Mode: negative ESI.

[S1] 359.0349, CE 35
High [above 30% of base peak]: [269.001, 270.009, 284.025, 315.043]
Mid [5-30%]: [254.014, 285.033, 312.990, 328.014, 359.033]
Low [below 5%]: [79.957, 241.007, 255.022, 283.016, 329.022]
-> Formula C16H12N2O6S ([M-H]-), rings plus double bonds: 12. No structure assigned. Elutes at 664 s.
Peaks: 284.025 C14H8N2O3S-•; 285.033 C14H9N2O3S- loss of C2H2O3; 315.043 C15H11N2O4S- loss of CO2; 359.033 C16H11N2O6S- (precursor)

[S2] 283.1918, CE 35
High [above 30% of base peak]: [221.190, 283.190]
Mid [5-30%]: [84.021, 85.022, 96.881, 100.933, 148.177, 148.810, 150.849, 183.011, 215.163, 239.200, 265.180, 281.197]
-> Likely formula C16H28O4 ([M-H]-, ion C16H27O4-). Elutes at 609 s.
Peaks: 215.163 C12H23O3- loss of C4H4O; 221.190 C15H25O- loss of CH2O3; 239.200 C15H27O2- loss of CO2; 265.180 C16H25O3- loss of H2O; 283.190 C16H27O4- (precursor)

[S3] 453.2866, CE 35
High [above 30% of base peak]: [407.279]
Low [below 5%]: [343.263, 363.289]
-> Ion formula C25H41O7-; adduct and structure open. Likely class: Steroids and steroid derivatives. Elutes at 610 s.
Peaks: 407.279 C24H39O5- loss of CH2O2

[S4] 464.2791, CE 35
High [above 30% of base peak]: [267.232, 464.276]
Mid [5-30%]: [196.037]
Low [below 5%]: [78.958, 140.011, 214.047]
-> Fragments are those of a lysophosphatidylethanolamine. Mass fits LPE 17:1, C22H44NO7P, as [M-H]-. Elutes at 659 s.
Peaks: 78.958 O3P-; 196.037 C5H11NO5P-; 267.232 C17H31O2-; 464.276 C22H43NO7P- (precursor)

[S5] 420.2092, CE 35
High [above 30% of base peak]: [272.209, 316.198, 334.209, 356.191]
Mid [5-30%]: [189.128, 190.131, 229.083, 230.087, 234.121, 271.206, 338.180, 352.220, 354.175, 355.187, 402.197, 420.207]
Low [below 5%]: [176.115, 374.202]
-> Unassigned. Elutes at 564 s.

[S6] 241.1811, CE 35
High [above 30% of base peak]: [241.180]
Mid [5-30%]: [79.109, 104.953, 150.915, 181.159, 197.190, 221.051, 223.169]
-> Ion formula C14H25O3-; adduct and structure open. Likely class: Fatty Acyls. Elutes at 621 s.
Peaks: 181.159 C12H21O- loss of C2H4O2; 197.190 C13H25O- loss of CO2; 223.169 C14H23O2- loss of H2O; 241.180 C14H25O3- (precursor)

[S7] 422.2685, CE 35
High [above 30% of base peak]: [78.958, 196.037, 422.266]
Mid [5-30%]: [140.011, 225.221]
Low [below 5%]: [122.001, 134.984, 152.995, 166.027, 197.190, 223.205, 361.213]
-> Ion formula C20H41NO6P-; adduct and structure open. Likely class: Glycerophospholipids. Elutes at 666 s.
Peaks: 78.958 O3P-; 122.001 C2H5NO3P-; 140.011 C2H7NO4P-; 152.995 C3H6O5P-; 196.037 C5H11NO5P-; 223.205 C15H27O-; 225.221 C15H29O-; 361.213 C18H34O5P- loss of C2H7NO; 422.266 C20H41NO6P- (precursor)

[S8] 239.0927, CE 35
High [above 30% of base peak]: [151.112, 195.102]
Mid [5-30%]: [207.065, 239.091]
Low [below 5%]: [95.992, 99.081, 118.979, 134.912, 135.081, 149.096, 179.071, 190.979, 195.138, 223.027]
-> Ion formula C12H15O5-; adduct and structure open. Elutes at 563 s.
Peaks: 151.112 C10H15O- loss of C2O4; 179.071 C10H11O3- loss of C2H4O2; 195.102 C11H15O3- loss of CO2; 207.065 C11H11O4- loss of CH4O; 239.091 C12H15O5- (precursor)

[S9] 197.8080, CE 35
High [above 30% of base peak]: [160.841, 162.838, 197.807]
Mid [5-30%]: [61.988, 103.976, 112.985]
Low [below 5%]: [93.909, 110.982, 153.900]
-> Unassigned. Elutes at 585 s.

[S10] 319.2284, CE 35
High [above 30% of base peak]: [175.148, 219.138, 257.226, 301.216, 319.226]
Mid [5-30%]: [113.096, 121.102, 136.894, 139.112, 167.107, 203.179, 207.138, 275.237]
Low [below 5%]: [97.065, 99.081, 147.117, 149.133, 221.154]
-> Ion formula C20H31O3-; adduct and structure open. Elutes at 627 s.
Peaks: 99.081 C6H11O-; 113.096 C7H13O-; 121.102 C9H13-; 139.112 C9H15O-; 147.117 C11H15-; 149.133 C11H17-; 167.107 C10H15O2-; 175.148 C13H19-; 203.179 C15H23-; 207.138 C13H19O2-; 219.138 C14H19O2-; 221.154 C14H21O2- loss of C6H10O; 257.226 C19H29- loss of CH2O3; 275.237 C19H31O- loss of CO2; 301.216 C20H29O2- loss of H2O; 319.226 C20H31O3- (precursor)

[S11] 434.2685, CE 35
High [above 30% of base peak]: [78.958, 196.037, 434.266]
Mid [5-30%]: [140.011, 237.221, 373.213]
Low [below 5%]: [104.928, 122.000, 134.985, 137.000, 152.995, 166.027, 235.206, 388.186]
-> Ion formula C21H41NO6P-; adduct and structure open. Likely class: Glycerophospholipids. Elutes at 661 s.
Peaks: 78.958 O3P-; 122.000 C2H5NO3P-; 140.011 C2H7NO4P-; 152.995 C3H6O5P-; 196.037 C5H11NO5P-; 237.221 C16H29O-; 373.213 C19H34O5P- loss of C2H7NO; 434.266 C21H41NO6P- (precursor)

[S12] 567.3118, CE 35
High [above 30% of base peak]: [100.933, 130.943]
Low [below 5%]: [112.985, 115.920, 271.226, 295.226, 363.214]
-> Unassigned. Elutes at 626 s.

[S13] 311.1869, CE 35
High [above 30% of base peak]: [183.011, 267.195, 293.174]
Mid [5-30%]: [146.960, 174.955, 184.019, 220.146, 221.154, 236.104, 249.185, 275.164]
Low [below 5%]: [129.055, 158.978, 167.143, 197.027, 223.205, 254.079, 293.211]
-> Ion formula C17H27O5-; adduct and structure open. This ion alone may not settle the call. Elutes at 574 s.
Peaks: 221.154 C14H21O2- loss of C3H6O3; 236.104 C13H16O4-•; 249.185 C16H25O2- loss of CH2O3; 267.195 C16H27O3- loss of CO2; 275.164 C17H23O3- loss of 2 H2O; 293.174 C17H25O4- loss of H2O

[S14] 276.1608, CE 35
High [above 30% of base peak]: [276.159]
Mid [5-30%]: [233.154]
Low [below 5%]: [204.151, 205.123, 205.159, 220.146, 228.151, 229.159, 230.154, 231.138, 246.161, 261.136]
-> Ion formula C16H22NO3-; adduct and structure open. Likely class: Benzene and substituted derivatives. Elutes at 629 s.
Peaks: 205.123 C13H17O2- loss of C3H5NO; 205.159 C14H21O- loss of C2HNO2; 220.146 C14H20O2-•; 230.154 C15H20NO- loss of CH2O2; 231.138 C15H19O2- loss of CH3NO; 233.154 C15H21O2- loss of HNCO; 276.159 C16H22NO3- (precursor)

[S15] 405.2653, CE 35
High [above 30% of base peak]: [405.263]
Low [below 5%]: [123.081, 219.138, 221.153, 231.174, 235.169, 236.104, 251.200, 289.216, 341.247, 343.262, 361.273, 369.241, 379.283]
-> Ion formula C24H37O5-; adduct and structure open. Likely class: Steroids and steroid derivatives. Elutes at 581 s.
Peaks: 123.081 C8H11O-; 219.138 C14H19O2-; 221.153 C14H21O2-; 231.174 C16H23O-; 235.169 C15H23O2-; 236.104 C13H16O4-•; 251.200 C16H27O2-; 289.216 C19H29O2-; 341.247 C23H33O2- loss of CH2O2 + H2O; 343.262 C23H35O2- loss of CH2O3; 361.273 C23H37O3- loss of CO2; 369.241 C24H33O3- loss of 2 H2O; 405.263 C24H37O5- (precursor)

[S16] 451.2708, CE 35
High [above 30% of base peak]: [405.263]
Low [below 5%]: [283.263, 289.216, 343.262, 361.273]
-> Ion formula C25H39O7-; adduct and structure open. Likely class: Steroids and steroid derivatives. Elutes at 581 s.
Peaks: 405.263 C24H37O5- loss of CH2O2

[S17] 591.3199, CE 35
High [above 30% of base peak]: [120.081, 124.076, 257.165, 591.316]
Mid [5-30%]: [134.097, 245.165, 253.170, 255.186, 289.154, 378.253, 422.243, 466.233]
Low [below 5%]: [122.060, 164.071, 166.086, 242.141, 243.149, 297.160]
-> Likely formula C33H44N4O6 ([M-H]-, ion C33H43N4O6-). Elutes at 582 s.
Structure candidates for C33H44N4O6 [M-H]-, most likely first: Urobilinogen, CCC1=C(C)C(Cc2[nH]c(Cc3[nH]c(CC4NC(=O)C(C)=C4CC)c(C)c3CCC(=O)O)c(CCC(=O)O)c2C)NC1=O 43%; CCC1=C(C)C(Cc2[nH]c(Cc3[nH]c(CC4NC(=O)C(CC)=C4C)c(C)c3CCC(=O)O)c(CCC(=O)O)c2C)NC1=O 6%; not listed 51%
Peaks: 120.081 C8H10N-; 124.076 C7H10NO-; 134.097 C9H12N-; 166.086 C9H12NO2-; 243.149 C15H19N2O-; 245.165 C15H21N2O-; 253.170 C17H21N2-; 255.186 C17H23N2-; 257.165 C16H21N2O-; 289.154 C16H21N2O3-; 297.160 C18H21N2O2-; 378.253 C24H32N3O-; 422.243 C25H32N3O3-; 466.233 C26H32N3O5-; 591.316 C33H43N4O6- (precursor)

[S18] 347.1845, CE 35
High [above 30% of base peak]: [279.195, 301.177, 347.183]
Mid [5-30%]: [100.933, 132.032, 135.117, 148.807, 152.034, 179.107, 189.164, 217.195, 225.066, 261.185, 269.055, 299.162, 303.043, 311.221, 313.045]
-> Ion formula C18H28NaO5-; adduct and structure open. Likely class: Fatty Acyls. This ion alone may not settle the call. Elutes at 606 s.
Peaks: 135.117 C10H15-; 179.107 C11H15O2-; 189.164 C14H21-; 217.195 C16H25-; 261.185 C17H25O2- loss of CH3NaO3; 279.195 C17H27O3- loss of CHNaO2; 299.162 C17H24NaO3- loss of CH4O2; 301.177 C17H26NaO3- loss of CH2O2; 347.183 C18H28NaO5- (precursor)

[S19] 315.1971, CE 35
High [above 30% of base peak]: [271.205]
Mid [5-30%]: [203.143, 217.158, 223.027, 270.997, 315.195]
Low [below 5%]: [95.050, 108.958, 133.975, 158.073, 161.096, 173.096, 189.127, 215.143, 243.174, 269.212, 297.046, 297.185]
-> [M-H]- of C20H28O3. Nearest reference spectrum 15-deoxy-PGJ2, CCCCCC=CC=C1C(=O)C=CC1CC=CCCCC(=O)O; the fit is partial, so an isomer is as likely. Could also be CCCCC=CC=CC1=C(C=CCCCCC(=O)O)CCC1=O. (Lipids and lipid-like molecules / Fatty Acyls). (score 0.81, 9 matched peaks). Elutes at 565 s.
Peaks: 95.050 C6H7O-; 161.096 C11H13O-; 173.096 C12H13O-; 189.127 C13H17O-; 203.143 C14H19O-; 215.143 C15H19O-; 217.158 C15H21O- loss of C5H6O2; 243.174 C17H23O- loss of C3H4O2; 271.205 C19H27O- loss of CO2; 297.185 C20H25O2- loss of H2O; 315.195 C20H27O3- (precursor)

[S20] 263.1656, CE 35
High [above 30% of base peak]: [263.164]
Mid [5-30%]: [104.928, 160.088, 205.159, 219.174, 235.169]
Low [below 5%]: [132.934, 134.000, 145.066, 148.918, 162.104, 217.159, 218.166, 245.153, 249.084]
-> Ion formula C16H23O3-; adduct and structure open. May be an in-source fragment. Elutes at 585 s.
Peaks: 145.066 C10H9O-; 160.088 C11H12O-•; 162.104 C11H14O-•; 205.159 C14H21O- loss of C2H2O2; 217.159 C15H21O- loss of CH2O2; 218.166 C15H22O-•; 219.174 C15H23O- loss of CO2; 235.169 C15H23O2- loss of CO; 245.153 C16H21O2- loss of H2O; 263.164 C16H23O3- (precursor)

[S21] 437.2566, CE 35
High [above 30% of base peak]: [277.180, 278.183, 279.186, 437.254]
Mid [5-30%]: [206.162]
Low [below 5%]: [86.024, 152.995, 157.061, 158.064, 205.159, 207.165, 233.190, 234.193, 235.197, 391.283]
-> Not annotated. Elutes at 588 s.

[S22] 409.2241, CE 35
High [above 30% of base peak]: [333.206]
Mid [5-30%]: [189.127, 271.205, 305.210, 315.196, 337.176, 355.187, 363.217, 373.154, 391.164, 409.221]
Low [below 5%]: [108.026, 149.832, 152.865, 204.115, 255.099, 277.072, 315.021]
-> Ion formula C22H33O7-; adduct and structure open. Elutes at 566 s.
Peaks: 189.127 C13H17O-; 271.205 C19H27O-; 305.210 C19H29O3-; 333.206 C20H29O4- loss of C2H4O3; 363.217 C21H31O5- loss of CH2O2; 409.221 C22H33O7- (precursor)

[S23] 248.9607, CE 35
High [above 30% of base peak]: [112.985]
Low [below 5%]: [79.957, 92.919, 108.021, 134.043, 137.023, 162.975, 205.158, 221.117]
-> Not annotated. Elutes at 621 s.

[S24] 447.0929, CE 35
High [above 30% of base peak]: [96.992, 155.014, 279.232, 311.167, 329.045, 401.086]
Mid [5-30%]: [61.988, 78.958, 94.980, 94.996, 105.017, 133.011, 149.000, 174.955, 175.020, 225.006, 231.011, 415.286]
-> No annotation. Elutes at 644 s.

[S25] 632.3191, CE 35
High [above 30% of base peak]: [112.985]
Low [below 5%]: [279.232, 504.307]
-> Ion formula C28H52NNaO11P-; adduct and structure open. This ion alone may not settle the call. Elutes at 653 s.
Peaks: 112.985 C2H2NaO4-

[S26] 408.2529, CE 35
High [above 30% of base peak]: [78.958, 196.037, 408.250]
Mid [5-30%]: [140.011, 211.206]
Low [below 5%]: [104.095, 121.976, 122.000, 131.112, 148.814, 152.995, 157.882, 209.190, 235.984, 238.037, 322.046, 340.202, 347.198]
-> Ion formula C19H39NO6P-; adduct and structure open. Likely class: Glycerophospholipids. Elutes at 649 s.
Peaks: 78.958 O3P-; 140.011 C2H7NO4P-; 152.995 C3H6O5P-; 196.037 C5H11NO5P-; 209.190 C14H25O-; 211.206 C14H27O-; 340.202 C18H31NO3P- loss of CH8O3; 347.198 C17H32O5P- loss of C2H7NO; 408.250 C19H39NO6P- (precursor)

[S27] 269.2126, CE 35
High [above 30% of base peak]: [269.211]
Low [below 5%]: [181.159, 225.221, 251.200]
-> Ion formula C16H29O3-; adduct and structure open. May be an in-source fragment. Elutes at 619 s.
Peaks: 181.159 C12H21O- loss of C4H8O2; 225.221 C15H29O- loss of CO2; 251.200 C16H27O2- loss of H2O; 269.211 C16H29O3- (precursor)

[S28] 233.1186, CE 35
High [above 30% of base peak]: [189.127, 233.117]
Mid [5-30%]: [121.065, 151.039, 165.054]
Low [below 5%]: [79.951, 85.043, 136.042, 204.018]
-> Ion formula C14H17O3-; adduct and structure open. Elutes at 567 s.
Peaks: 121.065 C8H9O-; 151.039 C8H7O3- loss of C6H10; 165.054 C9H9O3- loss of C5H8; 189.127 C13H17O- loss of CO2; 233.117 C14H17O3- (precursor)

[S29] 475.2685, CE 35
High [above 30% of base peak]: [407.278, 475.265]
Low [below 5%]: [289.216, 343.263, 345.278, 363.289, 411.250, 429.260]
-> Ion formula C25H40NaO7-; adduct and structure open. This ion alone may not settle the call. Elutes at 610 s.
Peaks: 343.263 C23H35O2-; 407.278 C24H39O5- loss of CHNaO2; 475.265 C25H40NaO7- (precursor)

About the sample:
Sample origin: Homo sapiens
MS platform: Thermo Fusion Tribrid Orbitrap
Study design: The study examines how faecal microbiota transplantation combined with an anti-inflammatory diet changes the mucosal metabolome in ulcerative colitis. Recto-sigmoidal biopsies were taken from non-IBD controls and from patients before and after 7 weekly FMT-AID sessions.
Run details: material: colon biopsy; treatment: none (non-IBD control); clinical group: non-IBD control; chromatography: Reversed phase; ACQUITY UPLC CSH C18 (100 x 1 mm, 1.7 um); sample source: Biopsy
Title: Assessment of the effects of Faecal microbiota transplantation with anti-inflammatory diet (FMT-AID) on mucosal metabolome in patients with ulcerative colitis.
